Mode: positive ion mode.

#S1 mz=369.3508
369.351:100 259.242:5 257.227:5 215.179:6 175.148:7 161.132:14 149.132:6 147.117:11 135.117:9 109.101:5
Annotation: The ion is C27H45+. Class: Steroids and steroid derivatives. Estimated probability 1.00. Elutes at 32.6 min.
Fragment ions: 109.101 = C8H13+; 135.117 = C10H15+; 147.117 = C11H15+; 149.132 = C11H17+; 161.132 = C12H17+; 175.148 = C13H19+ (C14H26 lost); 215.179 = C16H23+ (C11H22 lost); 257.227 = C19H29+ (C8H16 lost); 259.242 = C19H31+ (C8H14 lost); 369.351 = C27H45+ precursor

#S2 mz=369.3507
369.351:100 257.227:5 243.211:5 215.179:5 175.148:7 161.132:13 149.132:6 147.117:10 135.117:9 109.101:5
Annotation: The ion is C27H45+. Class: Steroids and steroid derivatives. Estimated probability 1.00. Elutes at 31.9 min.
Fragment ions: 109.101 = C8H13+; 135.117 = C10H15+; 147.117 = C11H15+; 149.132 = C11H17+; 161.132 = C12H17+; 175.148 = C13H19+ (C14H26 lost); 215.179 = C16H23+ (C11H22 lost); 243.211 = C18H27+ (C9H18 lost); 257.227 = C19H29+ (C8H16 lost); 369.351 = C27H45+ precursor

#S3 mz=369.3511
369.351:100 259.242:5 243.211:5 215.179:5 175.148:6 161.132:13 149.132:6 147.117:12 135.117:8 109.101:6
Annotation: The ion is C27H45+. Class: Steroids and steroid derivatives. Estimated probability 1.00. Elutes at 32.3 min.
Fragment ions: 109.101 = C8H13+; 135.117 = C10H15+; 147.117 = C11H15+; 149.132 = C11H17+; 161.132 = C12H17+; 175.148 = C13H19+ (C14H26 lost); 215.179 = C16H23+ (C11H22 lost); 243.211 = C18H27+ (C9H18 lost); 259.242 = C19H31+ (C8H14 lost); 369.351 = C27H45+ precursor

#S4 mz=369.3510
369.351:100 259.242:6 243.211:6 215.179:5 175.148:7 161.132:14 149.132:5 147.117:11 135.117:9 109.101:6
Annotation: The ion is C27H45+. Class: Steroids and steroid derivatives. Estimated probability 1.00. Elutes at 33.0 min.
Fragment ions: 109.101 = C8H13+; 135.117 = C10H15+; 147.117 = C11H15+; 149.132 = C11H17+; 161.132 = C12H17+; 175.148 = C13H19+ (C14H26 lost); 215.179 = C16H23+ (C11H22 lost); 243.211 = C18H27+ (C9H18 lost); 259.242 = C19H31+ (C8H14 lost); 369.351 = C27H45+ precursor

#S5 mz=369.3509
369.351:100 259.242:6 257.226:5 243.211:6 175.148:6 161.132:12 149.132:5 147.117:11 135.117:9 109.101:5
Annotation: The ion is C27H45+. Class: Steroids and steroid derivatives. Estimated probability 1.00. Elutes at 33.4 min.
Fragment ions: 109.101 = C8H13+; 135.117 = C10H15+; 147.117 = C11H15+; 149.132 = C11H17+; 161.132 = C12H17+; 175.148 = C13H19+ (C14H26 lost); 243.211 = C18H27+ (C9H18 lost); 257.226 = C19H29+ (C8H16 lost); 259.242 = C19H31+ (C8H14 lost); 369.351 = C27H45+ precursor

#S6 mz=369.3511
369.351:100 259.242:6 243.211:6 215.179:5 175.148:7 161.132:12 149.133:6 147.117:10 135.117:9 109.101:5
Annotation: The ion is C27H45+. Class: Steroids and steroid derivatives. Estimated probability 1.00. Elutes at 32.7 min.
Fragment ions: 109.101 = C8H13+; 135.117 = C10H15+; 147.117 = C11H15+; 149.133 = C11H17+; 161.132 = C12H17+; 175.148 = C13H19+ (C14H26 lost); 215.179 = C16H23+ (C11H22 lost); 243.211 = C18H27+ (C9H18 lost); 259.242 = C19H31+ (C8H14 lost); 369.351 = C27H45+ precursor

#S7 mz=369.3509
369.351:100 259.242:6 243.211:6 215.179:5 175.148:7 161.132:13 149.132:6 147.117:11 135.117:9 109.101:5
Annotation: The ion is C27H45+. Class: Steroids and steroid derivatives. Estimated probability 1.00. Elutes at 33.2 min.
Fragment ions: 109.101 = C8H13+; 135.117 = C10H15+; 147.117 = C11H15+; 149.132 = C11H17+; 161.132 = C12H17+; 175.148 = C13H19+ (C14H26 lost); 215.179 = C16H23+ (C11H22 lost); 243.211 = C18H27+ (C9H18 lost); 259.242 = C19H31+ (C8H14 lost); 369.351 = C27H45+ precursor

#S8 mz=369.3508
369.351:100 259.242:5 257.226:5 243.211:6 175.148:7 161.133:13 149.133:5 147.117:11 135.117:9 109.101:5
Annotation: The ion is C27H45+. Class: Steroids and steroid derivatives. Estimated probability 1.00. Elutes at 32.9 min.
Fragment ions: 109.101 = C8H13+; 135.117 = C10H15+; 147.117 = C11H15+; 149.133 = C11H17+; 161.133 = C12H17+; 175.148 = C13H19+ (C14H26 lost); 243.211 = C18H27+ (C9H18 lost); 257.226 = C19H29+ (C8H16 lost); 259.242 = C19H31+ (C8H14 lost); 369.351 = C27H45+ precursor

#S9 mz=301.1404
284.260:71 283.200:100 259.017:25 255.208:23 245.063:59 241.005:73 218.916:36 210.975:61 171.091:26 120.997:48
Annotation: No annotation. Elutes at 33.1 min.

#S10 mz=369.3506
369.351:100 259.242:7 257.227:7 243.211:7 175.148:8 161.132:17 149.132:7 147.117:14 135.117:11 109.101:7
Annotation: The ion is C27H45+. Class: Steroids and steroid derivatives. Estimated probability 1.00. Elutes at 33.6 min.
Fragment ions: 109.101 = C8H13+; 135.117 = C10H15+; 147.117 = C11H15+; 149.132 = C11H17+; 161.132 = C12H17+; 175.148 = C13H19+ (C14H26 lost); 243.211 = C18H27+ (C9H18 lost); 257.227 = C19H29+ (C8H16 lost); 259.242 = C19H31+ (C8H14 lost); 369.351 = C27H45+ precursor

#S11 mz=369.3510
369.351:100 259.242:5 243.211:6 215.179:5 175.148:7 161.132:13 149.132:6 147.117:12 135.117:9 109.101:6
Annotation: The ion is C27H45+. Class: Steroids and steroid derivatives. Estimated probability 1.00. Elutes at 32.4 min.
Fragment ions: 109.101 = C8H13+; 135.117 = C10H15+; 147.117 = C11H15+; 149.132 = C11H17+; 161.132 = C12H17+; 175.148 = C13H19+ (C14H26 lost); 215.179 = C16H23+ (C11H22 lost); 243.211 = C18H27+ (C9H18 lost); 259.242 = C19H31+ (C8H14 lost); 369.351 = C27H45+ precursor

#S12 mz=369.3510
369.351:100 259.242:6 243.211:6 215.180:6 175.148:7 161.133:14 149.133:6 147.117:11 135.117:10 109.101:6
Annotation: The ion is C27H45+. Class: Steroids and steroid derivatives. Estimated probability 1.00. Elutes at 31.4 min.
Fragment ions: 109.101 = C8H13+; 135.117 = C10H15+; 147.117 = C11H15+; 149.133 = C11H17+; 161.133 = C12H17+; 175.148 = C13H19+ (C14H26 lost); 215.180 = C16H23+ (C11H22 lost); 243.211 = C18H27+ (C9H18 lost); 259.242 = C19H31+ (C8H14 lost); 369.351 = C27H45+ precursor

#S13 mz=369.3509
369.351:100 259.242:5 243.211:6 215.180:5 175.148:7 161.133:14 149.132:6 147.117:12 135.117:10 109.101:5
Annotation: The ion is C27H45+. Class: Steroids and steroid derivatives. Estimated probability 1.00. Elutes at 31.6 min.
Fragment ions: 109.101 = C8H13+; 135.117 = C10H15+; 147.117 = C11H15+; 149.132 = C11H17+; 161.133 = C12H17+; 175.148 = C13H19+ (C14H26 lost); 215.180 = C16H23+ (C11H22 lost); 243.211 = C18H27+ (C9H18 lost); 259.242 = C19H31+ (C8H14 lost); 369.351 = C27H45+ precursor

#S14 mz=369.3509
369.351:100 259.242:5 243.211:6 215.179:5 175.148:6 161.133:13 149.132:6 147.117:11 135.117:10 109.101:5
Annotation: The ion is C27H45+. Class: Steroids and steroid derivatives. Estimated probability 1.00. Elutes at 33.9 min.
Fragment ions: 109.101 = C8H13+; 135.117 = C10H15+; 147.117 = C11H15+; 149.132 = C11H17+; 161.133 = C12H17+; 175.148 = C13H19+ (C14H26 lost); 215.179 = C16H23+ (C11H22 lost); 243.211 = C18H27+ (C9H18 lost); 259.242 = C19H31+ (C8H14 lost); 369.351 = C27H45+ precursor

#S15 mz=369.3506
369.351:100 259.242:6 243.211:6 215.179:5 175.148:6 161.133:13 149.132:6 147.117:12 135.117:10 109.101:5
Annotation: The ion is C27H45+. Class: Steroids and steroid derivatives. Estimated probability 1.00. Elutes at 31.7 min.
Fragment ions: 109.101 = C8H13+; 135.117 = C10H15+; 147.117 = C11H15+; 149.132 = C11H17+; 161.133 = C12H17+; 175.148 = C13H19+ (C14H26 lost); 215.179 = C16H23+ (C11H22 lost); 243.211 = C18H27+ (C9H18 lost); 259.242 = C19H31+ (C8H14 lost); 369.351 = C27H45+ precursor

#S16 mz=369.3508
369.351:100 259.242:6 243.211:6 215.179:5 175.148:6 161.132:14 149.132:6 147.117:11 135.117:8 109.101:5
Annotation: The ion is C27H45+. Class: Steroids and steroid derivatives. Estimated probability 1.00. Elutes at 33.7 min.
Fragment ions: 109.101 = C8H13+; 135.117 = C10H15+; 147.117 = C11H15+; 149.132 = C11H17+; 161.132 = C12H17+; 175.148 = C13H19+ (C14H26 lost); 215.179 = C16H23+ (C11H22 lost); 243.211 = C18H27+ (C9H18 lost); 259.242 = C19H31+ (C8H14 lost); 369.351 = C27H45+ precursor

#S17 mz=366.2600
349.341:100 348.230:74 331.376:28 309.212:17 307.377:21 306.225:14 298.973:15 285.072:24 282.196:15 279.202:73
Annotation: Unknown. Elutes at 33.6 min.

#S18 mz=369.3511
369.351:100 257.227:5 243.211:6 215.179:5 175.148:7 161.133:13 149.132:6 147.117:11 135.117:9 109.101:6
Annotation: The ion is C27H45+. Class: Steroids and steroid derivatives. Estimated probability 1.00. Elutes at 32.1 min.
Fragment ions: 109.101 = C8H13+; 135.117 = C10H15+; 147.117 = C11H15+; 149.132 = C11H17+; 161.133 = C12H17+; 175.148 = C13H19+ (C14H26 lost); 215.179 = C16H23+ (C11H22 lost); 243.211 = C18H27+ (C9H18 lost); 257.227 = C19H29+ (C8H16 lost); 369.351 = C27H45+ precursor

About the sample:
Organism: Homo sapiens
MS platform: LTQ Velos ETD
Run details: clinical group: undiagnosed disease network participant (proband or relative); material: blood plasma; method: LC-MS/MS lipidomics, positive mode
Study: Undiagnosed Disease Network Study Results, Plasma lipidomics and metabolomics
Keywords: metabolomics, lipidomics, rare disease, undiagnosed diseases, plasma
